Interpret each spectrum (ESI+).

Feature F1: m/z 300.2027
TALL (over 30%)	89.060 [C4H9O2+ (piece *CCOCCO)]	133.086 [C6H13O3+ (piece *CCOCCOCCO)]
MEDIUM (5 to 30%)	283.175	177.112	239.151 [C10H23O6+ (piece *OCCOCCOCCOCCOCCO)]
SHORT (up to 5%)	61.923	251.889
Which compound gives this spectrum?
Best structure, with high confidence: Hexaethylene glycol, OCCOCCOCCOCCOCCOCCO (C12H26O7, [M+NH4]+). Confidence 0.94. It comes off at 11.7 min.
Chance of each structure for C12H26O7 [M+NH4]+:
- 94% Hexaethylene glycol, OCCOCCOCCOCCOCCOCCO
- 6% none of these

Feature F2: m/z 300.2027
TALL (over 30%)	89.060 [C4H9O2+ (piece *CCOCCO)]	133.086 [C6H13O3+ (piece *CCOCCOCCO)]
MEDIUM (5 to 30%)	283.176	177.113
Best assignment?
Best structure, with high confidence: Hexaethylene glycol, OCCOCCOCCOCCOCCOCCO (C12H26O7, [M+NH4]+). Confidence 0.94. It comes off at 11.8 min.
Chance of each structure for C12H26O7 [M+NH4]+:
- 94% Hexaethylene glycol, OCCOCCOCCOCCOCCOCCO
- 6% none of these

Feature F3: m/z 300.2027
TALL (over 30%)	89.060 [C4H9O2+ (piece *CCOCCO)]	133.086 [C6H13O3+ (piece *CCOCCOCCO)]
MEDIUM (5 to 30%)	283.175	177.112	158.207	253.752	226.190
SHORT (up to 5%)	293.796	179.969	70.920
Identity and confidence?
Best structure, with high confidence: Hexaethylene glycol, OCCOCCOCCOCCOCCOCCO (C12H26O7, [M+NH4]+). Confidence 0.92. It comes off at 11.6 min.
Chance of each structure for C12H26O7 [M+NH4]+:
- 92% Hexaethylene glycol, OCCOCCOCCOCCOCCOCCO
- 8% none of these

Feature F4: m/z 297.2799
TALL (over 30%)	121.101 [C9H13+ (C10H24O2 lost)]	135.117 [C10H15+ (C9H22O2 lost)]	97.102 [C7H13+]	83.086 [C6H11+]	247.243 [C18H31+ (CH6O2 lost)]	149.132 [C11H17+ (C8H20O2 lost)]	69.071 [C5H9+]	81.071 [C6H9+]	95.086 [C7H11+]	57.071 [C4H9+]	71.087 [C5H11+]	111.081 [C7H11O+ (C12H26O lost)]	109.102 [C8H13+ (C11H24O2 lost)]	111.117 [C8H15+ (C11H22O2 lost)]	97.065 [C6H9O+]
MEDIUM (5 to 30%)	163.148 [C12H19+ (C7H18O2 lost)]	85.102 [C6H13+]	265.254 [C18H33O+ (CH4O lost)]	107.086 [C8H11+ (C11H26O2 lost)]	55.055 [C4H7+]	250.939	139.112 [C9H15O+ (C10H22O lost)]	283.031	281.052	123.117 [C9H15+ (C10H22O2 lost)]	125.097 [C8H13O+ (C11H24O lost)]	93.071 [C7H9+]	125.133 [C9H17+ (C10H20O2 lost)]	232.928	141.928	71.094
What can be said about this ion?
Ion formula C19H37O2+; adduct and structure open. Confidence 1.00. It comes off at 11.7 min.

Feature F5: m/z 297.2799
TALL (over 30%)	83.086 [C6H11+]	247.243 [C18H31+ (CH6O2 lost)]	81.071 [C6H9+]	135.117 [C10H15+ (C9H22O2 lost)]	69.071 [C5H9+]	121.102 [C9H13+ (C10H24O2 lost)]	95.086 [C7H11+]	71.086 [C5H11+]	97.102 [C7H13+]	149.133 [C11H17+ (C8H20O2 lost)]	57.071 [C4H9+]	111.117 [C8H15+ (C11H22O2 lost)]	265.253	85.102 [C6H13+]	163.149 [C12H19+ (C7H18O2 lost)]
MEDIUM (5 to 30%)	109.102 [C8H13+ (C11H24O2 lost)]	177.164	281.051	55.055 [C4H7+]	125.096 [C8H13O+ (C11H24O lost)]	107.086 [C8H11+ (C11H26O2 lost)]	97.065 [C6H9O+]	103.039	283.032	93.070 [C7H9+]	123.117 [C9H15+ (C10H22O2 lost)]	67.055 [C5H7+]	139.113 [C9H15O+ (C10H22O lost)]	121.109	140.873
What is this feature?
Ion formula C19H37O2+; adduct and structure open. Confidence 1.00. It comes off at 11.7 min.

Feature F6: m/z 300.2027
TALL (over 30%)	89.060 [C4H9O2+ (piece *CCOCCO)]	133.086 [C6H13O3+ (piece *CCOCCOCCO)]
MEDIUM (5 to 30%)	177.113	283.177 [C12H27O7+ (NH3 lost)]
What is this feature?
Best structure, with high confidence: Hexaethylene glycol, OCCOCCOCCOCCOCCOCCO (C12H26O7, [M+NH4]+). Confidence 0.94. It comes off at 11.7 min.
Chance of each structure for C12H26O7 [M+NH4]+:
- 94% Hexaethylene glycol, OCCOCCOCCOCCOCCOCCO
- 6% none of these

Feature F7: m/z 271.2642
TALL (over 30%)	271.263 [C17H35O2+ (precursor)]	57.071 [C4H9+]	103.076 [C5H11O2+ (C12H24 lost)]	71.086 [C5H11+]
MEDIUM (5 to 30%)	117.091 [C6H13O2+ (C11H22 lost)]	69.071 [C5H9+]	83.086 [C6H11+ (C11H24O2 lost)]	85.102 [C6H13+ (C11H22O2 lost)]	97.102 [C7H13+ (C10H22O2 lost)]	55.055 [C4H7+]	81.071 [C6H9+ (C11H26O2 lost)]	95.086 [C7H11+ (C10H24O2 lost)]	131.107 [C7H15O2+ (C10H20 lost)]	121.101 [C9H13+ (C8H22O2 lost)]	135.117 [C10H15+ (C7H20O2 lost)]	97.066 [C6H9O+ (C11H26O lost)]	111.081 [C7H11O+ (C10H24O lost)]	73.066 [C4H9O+ (C13H26O lost)]	125.096 [C8H13O+ (C9H22O lost)]	149.133 [C11H17+ (C6H18O2 lost)]
SHORT (up to 5%)	89.060	107.086 [C8H11+ (C9H24O2 lost)]	93.070 [C7H9+ (C10H26O2 lost)]	59.050 [C3H7O+]	163.148	109.101 [C8H13+ (C9H22O2 lost)]	111.117 [C8H15+ (C9H20O2 lost)]	67.055 [C5H7+]	71.050 [C4H7O+]
Which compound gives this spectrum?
C17H35O2+; most likely C17H34O2 as [M+H]+. No structure assigned. Confidence 0.99. It comes off at 11.8 min.
Chance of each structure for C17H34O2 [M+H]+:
- 38% Methyl hexadecanoate, CCCCCCCCCCCCCCCC(=O)OC
- 62% none of these

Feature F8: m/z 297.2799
TALL (over 30%)	97.102 [C7H13+]	83.086 [C6H11+]	69.071 [C5H9+]	57.071 [C4H9+]	247.242	135.117 [C10H15+ (C9H22O2 lost)]	81.071 [C6H9+]	121.102 [C9H13+ (C10H24O2 lost)]	149.133 [C11H17+ (C8H20O2 lost)]	109.102 [C8H13+ (C11H24O2 lost)]	95.086 [C7H11+]	111.117 [C8H15+ (C11H22O2 lost)]	71.087 [C5H11+]	283.031	55.055 [C4H7+]
MEDIUM (5 to 30%)	107.086 [C8H11+ (C11H26O2 lost)]	111.081 [C7H11O+ (C12H26O lost)]	85.102 [C6H13+]	139.112 [C9H15O+ (C10H22O lost)]	265.253	163.148 [C12H19+ (C7H18O2 lost)]	125.097 [C8H13O+ (C11H24O lost)]	177.164	67.055 [C5H7+]	153.128 [C10H17O+ (C9H20O lost)]	191.179	123.118 [C9H15+ (C10H22O2 lost)]	281.052	89.061	97.065 [C6H9O+]	232.928	93.071 [C7H9+]	261.830	127.958
What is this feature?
Ion formula C19H37O2+; adduct and structure open. Class: Fatty Acyls. Confidence 1.00. It comes off at 11.7 min.

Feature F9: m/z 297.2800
TALL (over 30%)	97.102 [C7H13+]	135.117 [C10H15+ (C9H22O2 lost)]	69.071 [C5H9+]	83.086 [C6H11+]	121.102 [C9H13+ (C10H24O2 lost)]	247.243 [C18H31+ (CH6O2 lost)]	149.133 [C11H17+ (C8H20O2 lost)]	57.071 [C4H9+]	111.117 [C8H15+ (C11H22O2 lost)]	95.086 [C7H11+]	81.071 [C6H9+]	109.102 [C8H13+ (C11H24O2 lost)]	71.087 [C5H11+]	265.253	163.149 [C12H19+ (C7H18O2 lost)]	107.086 [C8H11+ (C11H26O2 lost)]
MEDIUM (5 to 30%)	97.065 [C6H9O+]	281.052	67.055 [C5H7+]	85.102 [C6H13+]	125.097 [C8H13O+ (C11H24O lost)]	55.055 [C4H7+]	111.081 [C7H11O+ (C12H26O lost)]	123.117 [C9H15+ (C10H22O2 lost)]	177.163	283.031	165.164 [C12H21+ (C7H16O2 lost)]	139.112 [C9H15O+ (C10H22O lost)]	229.941	93.070 [C7H9+]	167.130	74.052
What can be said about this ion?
Ion formula C19H37O2+; adduct and structure open. Confidence 1.00. It comes off at 11.6 min.

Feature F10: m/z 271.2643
TALL (over 30%)	271.263 [C17H35O2+ (precursor)]	57.071 [C4H9+]	103.076 [C5H11O2+ (C12H24 lost)]	71.086 [C5H11+]
MEDIUM (5 to 30%)	117.091 [C6H13O2+ (C11H22 lost)]	69.071 [C5H9+]	83.086 [C6H11+ (C11H24O2 lost)]	85.102 [C6H13+ (C11H22O2 lost)]	97.102 [C7H13+ (C10H22O2 lost)]	55.055 [C4H7+]	95.086 [C7H11+ (C10H24O2 lost)]	81.071 [C6H9+ (C11H26O2 lost)]	89.060	121.102 [C9H13+ (C8H22O2 lost)]	131.107 [C7H15O2+ (C10H20 lost)]	97.066 [C6H9O+ (C11H26O lost)]	125.096 [C8H13O+ (C9H22O lost)]	111.117 [C8H15+ (C9H20O2 lost)]	111.081 [C7H11O+ (C10H24O lost)]	135.117 [C10H15+ (C7H20O2 lost)]
SHORT (up to 5%)	139.112 [C9H15O+ (C8H20O lost)]	73.066 [C4H9O+ (C13H26O lost)]	153.128	149.133 [C11H17+ (C6H18O2 lost)]	109.102 [C8H13+ (C9H22O2 lost)]	71.050 [C4H7O+]	101.060 [C5H9O2+ (C12H26 lost)]	59.050 [C3H7O+]	107.086 [C8H11+ (C9H24O2 lost)]	115.076 [C6H11O2+ (C11H24 lost)]
Identity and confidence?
C17H35O2+; most likely C17H34O2 as [M+H]+. No structure assigned. Confidence 0.99. It comes off at 11.6 min.
Chance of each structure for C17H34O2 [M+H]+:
- 38% Methyl hexadecanoate, CCCCCCCCCCCCCCCC(=O)OC
- 62% none of these

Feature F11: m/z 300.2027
TALL (over 30%)	89.060 [C4H9O2+ (piece *CCOCCO)]	133.086 [C6H13O3+ (piece *CCOCCOCCO)]
MEDIUM (5 to 30%)	177.113	283.177 [C12H27O7+ (NH3 lost)]
Annotation?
Best structure, with high confidence: Hexaethylene glycol, OCCOCCOCCOCCOCCOCCO (C12H26O7, [M+NH4]+). Class: Organooxygen compounds. Confidence 0.94. It comes off at 11.7 min.
Chance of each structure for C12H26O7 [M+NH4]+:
- 94% Hexaethylene glycol, OCCOCCOCCOCCOCCOCCO
- 6% none of these

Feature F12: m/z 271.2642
TALL (over 30%)	271.263 [C17H35O2+ (precursor)]	57.071 [C4H9+]	103.076 [C5H11O2+ (C12H24 lost)]
MEDIUM (5 to 30%)	71.086 [C5H11+]	117.091 [C6H13O2+ (C11H22 lost)]	69.071 [C5H9+]	83.086 [C6H11+ (C11H24O2 lost)]	97.102 [C7H13+ (C10H22O2 lost)]	85.102 [C6H13+ (C11H22O2 lost)]	55.055 [C4H7+]	95.086 [C7H11+ (C10H24O2 lost)]	81.071 [C6H9+ (C11H26O2 lost)]	135.117 [C10H15+ (C7H20O2 lost)]	131.107 [C7H15O2+ (C10H20 lost)]	125.096 [C8H13O+ (C9H22O lost)]	89.060	73.066 [C4H9O+ (C13H26O lost)]	121.101 [C9H13+ (C8H22O2 lost)]
SHORT (up to 5%)	97.065 [C6H9O+ (C11H26O lost)]	109.101 [C8H13+ (C9H22O2 lost)]	111.081 [C7H11O+ (C10H24O lost)]	149.133 [C11H17+ (C6H18O2 lost)]	71.050 [C4H7O+]	111.117 [C8H15+ (C9H20O2 lost)]	107.086 [C8H11+ (C9H24O2 lost)]	59.050 [C3H7O+]	163.148	139.112 [C9H15O+ (C8H20O lost)]
Annotation?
C17H35O2+; most likely C17H34O2 as [M+H]+. No structure assigned. Confidence 0.99. It comes off at 11.8 min.
Chance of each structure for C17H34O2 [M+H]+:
- 38% Methyl hexadecanoate, CCCCCCCCCCCCCCCC(=O)OC
- 62% none of these

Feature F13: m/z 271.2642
TALL (over 30%)	271.263 [C17H35O2+ (precursor)]	57.071 [C4H9+]	103.076 [C5H11O2+ (C12H24 lost)]	71.086 [C5H11+]
MEDIUM (5 to 30%)	117.091 [C6H13O2+ (C11H22 lost)]	69.071 [C5H9+]	83.086 [C6H11+ (C11H24O2 lost)]	85.102 [C6H13+ (C11H22O2 lost)]	97.102 [C7H13+ (C10H22O2 lost)]	55.055 [C4H7+]	95.086 [C7H11+ (C10H24O2 lost)]	81.071 [C6H9+ (C11H26O2 lost)]	73.066 [C4H9O+ (C13H26O lost)]	131.107 [C7H15O2+ (C10H20 lost)]	135.117 [C10H15+ (C7H20O2 lost)]	89.061	111.081 [C7H11O+ (C10H24O lost)]	109.102 [C8H13+ (C9H22O2 lost)]	111.117 [C8H15+ (C9H20O2 lost)]	125.096 [C8H13O+ (C9H22O lost)]	107.086 [C8H11+ (C9H24O2 lost)]	121.102 [C9H13+ (C8H22O2 lost)]
SHORT (up to 5%)	149.133 [C11H17+ (C6H18O2 lost)]	59.050 [C3H7O+]	97.066 [C6H9O+ (C11H26O lost)]	139.112 [C9H15O+ (C8H20O lost)]	101.061 [C5H9O2+ (C12H26 lost)]	153.128	71.050 [C4H7O+]	67.055 [C5H7+]
Which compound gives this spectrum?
C17H35O2+; most likely C17H34O2 as [M+H]+. No structure assigned. Class: Fatty Acyls. Confidence 0.99. It comes off at 11.7 min.
Chance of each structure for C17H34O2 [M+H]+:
- 38% Methyl hexadecanoate, CCCCCCCCCCCCCCCC(=O)OC
- 62% none of these

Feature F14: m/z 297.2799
TALL (over 30%)	69.071 [C5H9+]	247.242	135.117 [C10H15+ (C9H22O2 lost)]	95.086 [C7H11+]	121.101 [C9H13+ (C10H24O2 lost)]	97.102 [C7H13+]	149.133 [C11H17+ (C8H20O2 lost)]	83.086 [C6H11+]	57.071 [C4H9+]	81.071 [C6H9+]	71.087 [C5H11+]	109.102 [C8H13+ (C11H24O2 lost)]	107.086 [C8H11+ (C11H26O2 lost)]	177.164
MEDIUM (5 to 30%)	111.117 [C8H15+ (C11H22O2 lost)]	265.252	85.102 [C6H13+]	283.031	163.148 [C12H19+ (C7H18O2 lost)]	93.071 [C7H9+]	111.081 [C7H11O+ (C12H26O lost)]	125.096 [C8H13O+ (C11H24O lost)]	97.066 [C6H9O+]	67.055 [C5H7+]	232.927	123.117 [C9H15+ (C10H22O2 lost)]	250.156	191.180	153.126	139.112 [C9H15O+ (C10H22O lost)]	55.055 [C4H7+]	85.066 [C5H9O+]	195.205	77.892	65.076
Best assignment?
Ion formula C19H37O2+; adduct and structure open. Confidence 1.00. It comes off at 11.8 min.

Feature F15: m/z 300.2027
TALL (over 30%)	89.060 [C4H9O2+ (piece *CCOCCO)]	133.086 [C6H13O3+ (piece *CCOCCOCCO)]
MEDIUM (5 to 30%)	283.175	177.113
What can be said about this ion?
Best structure, with high confidence: Hexaethylene glycol, OCCOCCOCCOCCOCCOCCO (C12H26O7, [M+NH4]+). Confidence 0.94. It comes off at 11.7 min.
Chance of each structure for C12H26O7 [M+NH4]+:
- 94% Hexaethylene glycol, OCCOCCOCCOCCOCCOCCO
- 6% none of these

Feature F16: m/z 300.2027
TALL (over 30%)	89.060 [C4H9O2+ (piece *CCOCCO)]	133.086 [C6H13O3+ (piece *CCOCCOCCO)]
MEDIUM (5 to 30%)	177.112	283.176 [C12H27O7+ (NH3 lost)]
SHORT (up to 5%)	98.110	149.912
Which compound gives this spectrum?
Best structure, with high confidence: Hexaethylene glycol, OCCOCCOCCOCCOCCOCCO (C12H26O7, [M+NH4]+). Class: Organooxygen compounds. Confidence 0.93. It comes off at 11.6 min.
Chance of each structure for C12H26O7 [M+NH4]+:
- 93% Hexaethylene glycol, OCCOCCOCCOCCOCCOCCO
- 7% none of these

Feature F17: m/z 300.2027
TALL (over 30%)	89.060 [C4H9O2+ (piece *CCOCCO)]	133.086 [C6H13O3+ (piece *CCOCCOCCO)]
MEDIUM (5 to 30%)	177.112	283.176
Identity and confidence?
Best structure, with high confidence: Hexaethylene glycol, OCCOCCOCCOCCOCCOCCO (C12H26O7, [M+NH4]+). Confidence 0.93. It comes off at 11.8 min.
Chance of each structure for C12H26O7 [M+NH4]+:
- 93% Hexaethylene glycol, OCCOCCOCCOCCOCCOCCO
- 7% none of these

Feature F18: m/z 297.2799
TALL (over 30%)	247.243 [C18H31+ (CH6O2 lost)]	97.102 [C7H13+]	83.086 [C6H11+]	135.117 [C10H15+ (C9H22O2 lost)]	95.086 [C7H11+]	69.071 [C5H9+]	57.071 [C4H9+]	121.102 [C9H13+ (C10H24O2 lost)]	81.071 [C6H9+]	149.133 [C11H17+ (C8H20O2 lost)]	71.086 [C5H11+]	111.117 [C8H15+ (C11H22O2 lost)]	265.254 [C18H33O+ (CH4O lost)]	55.055 [C4H7+]
MEDIUM (5 to 30%)	163.149 [C12H19+ (C7H18O2 lost)]	281.051	109.102 [C8H13+ (C11H24O2 lost)]	283.031	107.086 [C8H11+ (C11H26O2 lost)]	85.102 [C6H13+]	123.118 [C9H15+ (C10H22O2 lost)]	153.128 [C10H17O+ (C9H20O lost)]	111.081 [C7H11O+ (C12H26O lost)]	97.066 [C6H9O+]	125.097 [C8H13O+ (C11H24O lost)]	67.055 [C5H7+]	79.055 [C6H7+]	70.927	89.060
Identity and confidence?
Ion formula C19H37O2+; adduct and structure open. Confidence 1.00. It comes off at 11.8 min.

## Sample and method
Organism or sample type: Streptomyces coelicolor
Mass spectrometer: Diones UltiMate 3000
Preparation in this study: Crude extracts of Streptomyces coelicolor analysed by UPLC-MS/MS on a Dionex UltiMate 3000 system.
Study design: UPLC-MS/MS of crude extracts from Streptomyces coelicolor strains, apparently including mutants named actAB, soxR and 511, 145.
Study: Streptomyces data August 2019
Accession: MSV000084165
